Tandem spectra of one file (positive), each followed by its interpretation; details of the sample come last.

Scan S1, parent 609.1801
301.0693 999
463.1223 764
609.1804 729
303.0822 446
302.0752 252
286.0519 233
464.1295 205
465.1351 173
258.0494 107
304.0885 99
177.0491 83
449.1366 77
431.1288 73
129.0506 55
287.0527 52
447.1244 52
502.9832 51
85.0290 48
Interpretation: [M+H]+ of C28H32O15. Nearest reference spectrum Diosmin, OC1C(C)OC(OCC2OC(Oc3cc(O)c4c(=O)cc(-c5ccc(OC)c(O)c5)oc4c3)C(O)C(O)C2O)C(O)C1O; the fit is partial, so an isomer is as likely. Compound class: Flavonoids. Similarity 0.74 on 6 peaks. It comes off at 170 s.
Peaks: 609.1804 precursor; 463.1223 C22H23O11+ (loss of C6H10O4); 301.0693 C16H13O6+

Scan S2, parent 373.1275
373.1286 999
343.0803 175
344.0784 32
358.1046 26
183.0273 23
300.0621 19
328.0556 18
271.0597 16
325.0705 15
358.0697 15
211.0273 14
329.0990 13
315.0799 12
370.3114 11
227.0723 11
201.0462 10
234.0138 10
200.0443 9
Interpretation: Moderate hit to Tangeritin, COc1ccc(-c2cc(=O)c3c(OC)c(OC)c(OC)c(OC)c3o2)cc1; C20H20O7 as [M+H]+. The formula is firmer than the structure. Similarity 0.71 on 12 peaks. It comes off at 342 s.
Peaks: 373.1286 precursor; 343.0803 C18H15O7+ (loss of C2H6); 329.0990 C18H17O6+ (loss of C2H4O); 325.0705 C18H13O6+ (loss of C2H8O); 271.0597 C15H11O5+ (loss of C5H10O2); 183.0273 C8H7O5+ (loss of C12H14O2)

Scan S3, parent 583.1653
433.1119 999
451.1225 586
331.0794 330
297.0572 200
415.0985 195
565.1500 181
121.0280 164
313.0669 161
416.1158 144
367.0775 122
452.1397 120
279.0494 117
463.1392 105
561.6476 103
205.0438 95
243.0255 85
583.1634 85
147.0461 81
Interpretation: Ion C26H31O15+, likely [M+H]+ of C26H30O15; structure open. Confidence 0.95. It comes off at 107 s.
Peaks: 583.1634 precursor; 565.1500 C26H29O14+ (loss of H2O); 463.1392 C19H27O13+ (loss of C7H4O2); 451.1225 C21H23O11+ (loss of C5H8O4); 433.1119 C21H21O10+ (loss of C5H10O5); 415.0985 C21H19O9+ (loss of C5H12O6); 331.0794 C17H15O7+; 313.0669 C17H13O6+; 297.0572 C13H13O8+; 279.0494 C13H11O7+; 243.0255 C13H7O5+; 121.0280 C7H5O2+

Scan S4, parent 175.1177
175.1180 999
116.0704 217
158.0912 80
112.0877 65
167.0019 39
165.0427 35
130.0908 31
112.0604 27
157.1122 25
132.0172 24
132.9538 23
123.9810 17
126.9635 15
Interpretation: Ion C6H15N4O2+, likely [M+H]+ of C6H14N4O2; structure open. Likely class: Carboxylic acids and derivatives. Confidence 0.92. It comes off at 16 s.
Peaks: 175.1180 precursor; 158.0912 C6H12N3O2+ (loss of NH3); 116.0704 C5H10NO2+ (loss of CH5N3); 112.0877 C5H10N3+ (loss of CH5NO2)
Chance of each structure for C6H14N4O2 [M+H]+: Arginine, NC(N)=NCCCC(N)C(=O)O (0.34); 3-amino-5-(diaminomethylideneamino)pentanoic acid, N=C(N)NCCC(N)CC(=O)O (0.05); something else (0.61)

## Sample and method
Species: Citrus sinensis
MS platform: maXis 4G
Study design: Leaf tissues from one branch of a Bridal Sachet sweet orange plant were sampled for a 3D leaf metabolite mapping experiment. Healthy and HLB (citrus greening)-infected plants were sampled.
Run details: extract: ethanol (100%); material: leaf
Study: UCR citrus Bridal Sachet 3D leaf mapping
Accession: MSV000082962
